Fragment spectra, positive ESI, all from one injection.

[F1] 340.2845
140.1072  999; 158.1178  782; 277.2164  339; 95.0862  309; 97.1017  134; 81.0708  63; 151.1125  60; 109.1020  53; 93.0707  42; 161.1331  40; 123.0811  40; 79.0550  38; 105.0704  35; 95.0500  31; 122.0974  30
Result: C20H38NO3+; most likely C20H37NO3 as [M+H]+. No structure assigned. It comes off at 6.6 min.
Peaks:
81.0708 = C6H9+
93.0707 = C7H9+
95.0862 = C7H11+
97.1017 = C7H13+
109.1020 = C8H13+
123.0811 = C8H11O+
140.1072 = C8H14NO+
151.1125 = C10H15O+
158.1178 = C8H16NO2+
161.1331 = C12H17+
277.2164 = C18H29O2+

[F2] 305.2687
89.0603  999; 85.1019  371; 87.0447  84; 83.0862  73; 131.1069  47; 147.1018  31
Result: C17H37O4+; most likely C17H36O4 as [M+H]+. No structure assigned. It comes off at 6.6 min.
Candidates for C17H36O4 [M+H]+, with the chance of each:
0.17 CCCCCCCCCCOCCOCCOCC(C)O (in silico)
0.03 CCCCCCCCCCOCCOCCOCCCO (in silico)
0.80 not listed
Peaks:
83.0862 = C6H11+
85.1019 = C6H13+
87.0447 = C4H7O2+
131.1069 = C7H15O2+

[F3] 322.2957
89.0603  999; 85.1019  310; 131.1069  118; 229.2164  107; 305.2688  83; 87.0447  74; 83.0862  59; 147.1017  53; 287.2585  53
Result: C17H40NO4+; most likely C17H36O4 as [M+NH4]+. No structure assigned. It comes off at 6.6 min.
Candidates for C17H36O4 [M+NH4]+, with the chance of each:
0.16 CCCCCCCCCCOCCOCCOCC(C)O (in silico)
0.84 not listed
Peaks:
83.0862 = C6H11+
85.1019 = C6H13+
87.0447 = C4H7O2+
131.1069 = C7H15O2+
147.1017 = C7H15O3+
229.2164 = C14H29O2+
287.2585 = C17H35O3+
305.2688 = C17H37O4+

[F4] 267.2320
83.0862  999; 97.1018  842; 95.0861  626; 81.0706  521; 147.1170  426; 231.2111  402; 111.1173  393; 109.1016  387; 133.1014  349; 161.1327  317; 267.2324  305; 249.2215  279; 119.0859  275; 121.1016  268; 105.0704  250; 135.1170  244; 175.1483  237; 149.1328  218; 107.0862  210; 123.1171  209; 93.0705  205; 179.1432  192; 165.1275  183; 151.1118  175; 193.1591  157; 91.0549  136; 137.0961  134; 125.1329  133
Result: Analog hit: FA 18:2 | [M+H]+ | delta -14.0157 | -CH2. Ion C17H31O2+, neutral C17H30O2. Most simply one CH2 fewer (demethylated form or lower homolog), position undetermined. The link is tentative. It comes off at 6.7 min.
Peaks:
81.0706 = C6H9+
83.0862 = C6H11+
91.0549 = C7H7+
93.0705 = C7H9+
95.0861 = C7H11+
97.1018 = C7H13+
105.0704 = C8H9+
107.0862 = C8H11+
109.1016 = C8H13+
111.1173 = C8H15+
119.0859 = C9H11+
121.1016 = C9H13+
123.1171 = C9H15+
125.1329 = C9H17+
133.1014 = C10H13+
135.1170 = C10H15+
137.0961 = C9H13O+
149.1328 = C11H17+
151.1118 = C10H15O+
165.1275 = C11H17O+
179.1432 = C12H19O+
193.1591 = C13H21O+
231.2111 = C17H27+
249.2215 = C17H29O+
267.2324 = precursor

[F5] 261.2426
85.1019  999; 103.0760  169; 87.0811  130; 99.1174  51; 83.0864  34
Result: C15H33O3+; most likely C15H32O3 as [M+H]+. No structure assigned. It comes off at 6.7 min.
Candidates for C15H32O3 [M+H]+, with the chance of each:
0.12 CCCCCCCCCCOCCOCC(C)O (in silico)
0.88 not listed
Peaks:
85.1019 = C6H13+
87.0811 = C5H11O+
99.1174 = C7H15+
103.0760 = C5H11O2+

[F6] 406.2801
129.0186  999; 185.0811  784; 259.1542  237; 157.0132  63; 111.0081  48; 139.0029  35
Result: C20H40NO7+; most likely C20H36O7 as [M+NH4]+. No structure assigned. Likely class: Carboxylic acids and derivatives. It comes off at 6.7 min.
Candidates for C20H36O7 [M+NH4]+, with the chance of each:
0.28 CCCCCCOC(=O)C(O)(CC(=O)OCCCC)CC(=O)OCCCC
0.15 CCCCCCOC(=O)CC(O)(CC(=O)OCCCC)C(=O)OCCCC (in silico)
0.04 tributyl 2-ethoxypropane-1,2,3-tricarboxylate, CCCCOC(=O)CC(CC(=O)OCCCC)(OCC)C(=O)OCCCC
0.53 not listed
Peaks:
111.0081 = C5H3O3+
129.0186 = C5H5O4+
157.0132 = C6H5O5+
185.0811 = C9H13O4+
259.1542 = C13H23O5+

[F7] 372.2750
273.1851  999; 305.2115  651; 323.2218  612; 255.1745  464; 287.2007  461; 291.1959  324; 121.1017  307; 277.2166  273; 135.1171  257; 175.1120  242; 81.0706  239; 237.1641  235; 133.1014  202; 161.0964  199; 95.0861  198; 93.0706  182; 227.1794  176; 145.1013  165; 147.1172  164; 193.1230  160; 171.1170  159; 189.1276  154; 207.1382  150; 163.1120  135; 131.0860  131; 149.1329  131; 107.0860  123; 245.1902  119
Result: C20H38NO5+; most likely C20H34O5 as [M+NH4]+. No structure assigned. It comes off at 6.9 min.
Peaks:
81.0706 = C6H9+
93.0706 = C7H9+
95.0861 = C7H11+
107.0860 = C8H11+
121.1017 = C9H13+
131.0860 = C10H11+
133.1014 = C10H13+
135.1171 = C10H15+
145.1013 = C11H13+
147.1172 = C11H15+
149.1329 = C11H17+
161.0964 = C11H13O+
163.1120 = C11H15O+
171.1170 = C13H15+
175.1120 = C12H15O+
189.1276 = C13H17O+
193.1230 = C12H17O2+
227.1794 = C17H23+
245.1902 = C17H25O+
255.1745 = C18H23O+
273.1851 = C18H25O2+
277.2166 = C18H29O2+
287.2007 = C19H27O2+
291.1959 = C18H27O3+
305.2115 = C19H29O3+
323.2218 = C19H31O4+

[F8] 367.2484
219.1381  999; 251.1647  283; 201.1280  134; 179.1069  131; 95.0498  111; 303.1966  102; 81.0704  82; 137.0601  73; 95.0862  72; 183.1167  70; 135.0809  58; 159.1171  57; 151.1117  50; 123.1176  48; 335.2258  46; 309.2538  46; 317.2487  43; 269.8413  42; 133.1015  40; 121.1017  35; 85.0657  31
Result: C21H35O5+; most likely C21H34O5 as [M+H]+. No structure assigned. It comes off at 6.9 min.
Peaks:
81.0704 = C6H9+
95.0498 = C6H7O+
95.0862 = C7H11+
123.1176 = C9H15+
135.0809 = C9H11O+
137.0601 = C8H9O2+
151.1117 = C10H15O+
159.1171 = C12H15+
179.1069 = C11H15O2+
183.1167 = C14H15+
201.1280 = C14H17O+
219.1381 = C14H19O2+
251.1647 = C15H23O3+
303.1966 = C19H27O3+

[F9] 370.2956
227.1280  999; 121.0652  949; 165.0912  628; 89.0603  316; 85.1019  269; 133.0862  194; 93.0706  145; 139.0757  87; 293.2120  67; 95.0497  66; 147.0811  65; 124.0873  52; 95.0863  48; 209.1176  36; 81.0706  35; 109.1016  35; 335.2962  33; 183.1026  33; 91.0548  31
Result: C21H40NO4+; most likely C21H36O4 as [M+NH4]+. No structure assigned. Likely class: Phenol ethers. It comes off at 6.9 min.
Candidates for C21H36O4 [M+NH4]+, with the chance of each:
0.29 CCCCCCC(C)(C)c1ccc(OCCOCCOCCO)cc1
0.71 not listed
Peaks:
85.1019 = C6H13+
93.0706 = C7H9+
95.0497 = C6H7O+
95.0863 = C7H11+
121.0652 = C8H9O+
139.0757 = C8H11O2+
147.0811 = C10H11O+
165.0912 = C10H13O2+
227.1280 = C12H19O4+
293.2120 = C18H29O3+

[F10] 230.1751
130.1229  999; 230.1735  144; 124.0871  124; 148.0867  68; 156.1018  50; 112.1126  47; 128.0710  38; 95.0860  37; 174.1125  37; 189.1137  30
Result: C12H23NO3, seen as [M+H]+. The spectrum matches Icaridin, CCC(C)OC(=O)N1CCCCC1CCO (MSI level 2). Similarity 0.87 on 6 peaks. It comes off at 6.9 min.
Peaks:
95.0860 = C7H11+
112.1126 = C7H14N+
128.0710 = C6H10NO2+
130.1229 = C7H16NO+
156.1018 = C8H14NO2+
174.1125 = C8H16NO3+
230.1735 = precursor

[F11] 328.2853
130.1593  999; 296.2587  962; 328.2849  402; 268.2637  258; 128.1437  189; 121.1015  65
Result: C19H38NO3+; most likely C19H37NO3 as [M+H]+. No structure assigned. It comes off at 7.0 min.
Candidates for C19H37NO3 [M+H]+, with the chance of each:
0.10 11-(octylamino)-11-oxoundecanoic acid, CCCCCCCCNC(=O)CCCCCCCCCC(=O)O
0.03 CCCCN(CCCC)C(=O)CCCCCCCCCC(=O)O (in silico)
0.87 not listed
Peaks:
121.1015 = C9H13+
128.1437 = C8H18N+
130.1593 = C8H20N+
268.2637 = C17H34NO+
296.2587 = C18H34NO2+
328.2849 = precursor

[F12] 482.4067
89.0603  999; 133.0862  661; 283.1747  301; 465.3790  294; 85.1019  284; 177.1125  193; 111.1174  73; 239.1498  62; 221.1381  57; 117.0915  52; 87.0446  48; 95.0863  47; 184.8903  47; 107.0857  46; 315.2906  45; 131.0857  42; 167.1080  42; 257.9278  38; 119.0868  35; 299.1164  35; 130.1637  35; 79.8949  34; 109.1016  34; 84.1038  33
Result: C25H56NO7+; most likely C25H52O7 as [M+NH4]+. No structure assigned. It comes off at 7.1 min.
Candidates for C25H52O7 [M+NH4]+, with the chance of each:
0.30 CCCCCCCCCCCCCOCCOCCOCCOCCOCCOCCO
0.09 CC(C)CCCCCCCCCCOCCOCCOCCOCCOCCOCCO
0.61 not listed
Peaks:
85.1019 = C6H13+
87.0446 = C4H7O2+
95.0863 = C7H11+
107.0857 = C8H11+
111.1174 = C8H15+
117.0915 = C6H13O2+
131.0857 = C10H11+
167.1080 = C10H15O2+
239.1498 = C10H23O6+
465.3790 = C25H53O7+

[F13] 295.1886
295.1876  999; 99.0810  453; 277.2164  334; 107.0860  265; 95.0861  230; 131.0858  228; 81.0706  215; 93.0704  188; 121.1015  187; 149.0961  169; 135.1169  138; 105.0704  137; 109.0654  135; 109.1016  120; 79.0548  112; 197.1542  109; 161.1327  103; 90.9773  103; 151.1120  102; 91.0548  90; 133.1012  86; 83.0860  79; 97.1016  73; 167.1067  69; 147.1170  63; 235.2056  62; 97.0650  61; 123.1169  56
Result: C15H28NaO4+; most likely C15H28O4 as [M+Na]+. No structure assigned. Another ion of the same compound would help confirm this. It comes off at 7.1 min.
Peaks:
79.0548 = C6H7+
81.0706 = C6H9+
83.0860 = C6H11+
91.0548 = C7H7+
93.0704 = C7H9+
95.0861 = C7H11+
97.0650 = C6H9O+
97.1016 = C7H13+
99.0810 = C6H11O+
105.0704 = C8H9+
107.0860 = C8H11+
109.0654 = C7H9O+
109.1016 = C8H13+
121.1015 = C9H13+
123.1169 = C9H15+
131.0858 = C10H11+
133.1012 = C10H13+
135.1169 = C10H15+
147.1170 = C11H15+
149.0961 = C10H13O+
151.1120 = C10H15O+
161.1327 = C12H17+
167.1067 = C10H15O2+
197.1542 = C12H21O2+
295.1876 = precursor

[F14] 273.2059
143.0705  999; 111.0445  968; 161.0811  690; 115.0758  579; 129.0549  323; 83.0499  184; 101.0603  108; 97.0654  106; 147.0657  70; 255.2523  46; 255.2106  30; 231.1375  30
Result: C15H29O4+; most likely C15H28O4 as [M+H]+. No structure assigned. Likely class: Fatty Acyls. It comes off at 7.1 min.
Peaks:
83.0499 = C5H7O+
97.0654 = C6H9O+
101.0603 = C5H9O2+
111.0445 = C6H7O2+
115.0758 = C6H11O2+
129.0549 = C6H9O3+
143.0705 = C7H11O3+
147.0657 = C6H11O4+
161.0811 = C7H13O4+

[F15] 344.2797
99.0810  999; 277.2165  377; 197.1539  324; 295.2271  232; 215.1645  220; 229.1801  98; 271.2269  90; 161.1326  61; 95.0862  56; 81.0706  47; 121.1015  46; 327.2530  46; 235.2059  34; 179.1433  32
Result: The ion is C19H38NO4+. It comes off at 7.1 min.
Peaks:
81.0706 = C6H9+
95.0862 = C7H11+
99.0810 = C6H11O+
121.1015 = C9H13+
161.1326 = C12H17+
197.1539 = C12H21O2+
215.1645 = C12H23O3+
229.1801 = C13H25O3+
271.2269 = C16H31O3+
277.2165 = C18H29O2+
295.2271 = C18H31O3+
327.2530 = C19H35O4+

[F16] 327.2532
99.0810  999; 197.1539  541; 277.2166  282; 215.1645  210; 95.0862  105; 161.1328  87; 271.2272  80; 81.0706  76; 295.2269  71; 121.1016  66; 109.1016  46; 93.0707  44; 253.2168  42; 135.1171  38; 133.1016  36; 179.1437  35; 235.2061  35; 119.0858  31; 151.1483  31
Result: C19H35O4+; most likely C19H34O4 as [M+H]+. No structure assigned. It comes off at 7.1 min.
Peaks:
81.0706 = C6H9+
93.0707 = C7H9+
95.0862 = C7H11+
99.0810 = C6H11O+
109.1016 = C8H13+
121.1016 = C9H13+
161.1328 = C12H17+
197.1539 = C12H21O2+
215.1645 = C12H23O3+
253.2168 = C16H29O2+
271.2272 = C16H31O3+
277.2166 = C18H29O2+
295.2269 = C18H31O3+

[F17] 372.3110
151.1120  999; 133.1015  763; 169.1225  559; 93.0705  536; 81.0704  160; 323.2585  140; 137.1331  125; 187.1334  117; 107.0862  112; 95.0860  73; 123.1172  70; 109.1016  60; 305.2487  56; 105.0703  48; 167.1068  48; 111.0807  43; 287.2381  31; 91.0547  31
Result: The ion is C21H42NO4+. It comes off at 7.1 min.
Peaks:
81.0704 = C6H9+
93.0705 = C7H9+
95.0860 = C7H11+
105.0703 = C8H9+
107.0862 = C8H11+
109.1016 = C8H13+
111.0807 = C7H11O+
123.1172 = C9H15+
133.1015 = C10H13+
137.1331 = C10H17+
151.1120 = C10H15O+
167.1068 = C10H15O2+
169.1225 = C10H17O2+
187.1334 = C10H19O3+
305.2487 = C20H33O2+
323.2585 = C20H35O3+

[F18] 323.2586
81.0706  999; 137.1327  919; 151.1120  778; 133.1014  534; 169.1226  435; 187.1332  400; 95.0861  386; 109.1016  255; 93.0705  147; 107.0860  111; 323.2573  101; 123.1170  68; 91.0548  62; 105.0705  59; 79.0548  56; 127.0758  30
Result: C20H35O3+; most likely C20H34O3 as [M+H]+. No structure assigned. It comes off at 7.1 min.
Peaks:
79.0548 = C6H7+
81.0706 = C6H9+
91.0548 = C7H7+
93.0705 = C7H9+
95.0861 = C7H11+
105.0705 = C8H9+
107.0860 = C8H11+
109.1016 = C8H13+
123.1170 = C9H15+
133.1014 = C10H13+
137.1327 = C10H17+
151.1120 = C10H15O+
169.1226 = C10H17O2+
187.1332 = C10H19O3+
323.2573 = precursor

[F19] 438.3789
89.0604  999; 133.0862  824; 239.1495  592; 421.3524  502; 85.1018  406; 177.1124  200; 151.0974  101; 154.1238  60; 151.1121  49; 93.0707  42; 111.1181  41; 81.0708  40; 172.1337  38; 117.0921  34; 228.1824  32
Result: C23H52NO6+; most likely C23H48O6 as [M+NH4]+. No structure assigned. It comes off at 7.1 min.
Candidates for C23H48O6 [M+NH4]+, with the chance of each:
0.30 2-[2-[2-[2-(2-tridecoxyethoxy)ethoxy]ethoxy]ethoxy]ethanol, CCCCCCCCCCCCCOCCOCCOCCOCCOCCO
0.70 not listed
Peaks:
85.1018 = C6H13+
93.0707 = C7H9+
111.1181 = C8H15+
151.0974 = C6H15O4+
151.1121 = C10H15O+
154.1238 = C9H16NO+
239.1495 = C10H23O6+
421.3524 = C23H49O6+

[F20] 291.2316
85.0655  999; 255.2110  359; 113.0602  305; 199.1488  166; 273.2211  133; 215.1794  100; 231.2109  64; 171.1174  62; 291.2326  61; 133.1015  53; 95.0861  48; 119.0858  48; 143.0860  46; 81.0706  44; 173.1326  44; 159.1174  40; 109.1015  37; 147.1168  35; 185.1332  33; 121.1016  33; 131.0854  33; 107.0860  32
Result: The ion is C19H31O2+. It comes off at 7.1 min.
Peaks:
81.0706 = C6H9+
85.0655 = C5H9O+
95.0861 = C7H11+
113.0602 = C6H9O2+
119.0858 = C9H11+
133.1015 = C10H13+
143.0860 = C11H11+
173.1326 = C13H17+
231.2109 = C17H27+
255.2110 = C19H27+
291.2326 = precursor

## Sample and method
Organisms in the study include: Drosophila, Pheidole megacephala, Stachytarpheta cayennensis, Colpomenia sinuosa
MS platform: Q Exactive
Extract: methanol (100%)
Method: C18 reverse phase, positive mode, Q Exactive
Latitude and longitude as deposited: 21.64 N, 158.07 W
Material: seawater dissolved organic matter
Title: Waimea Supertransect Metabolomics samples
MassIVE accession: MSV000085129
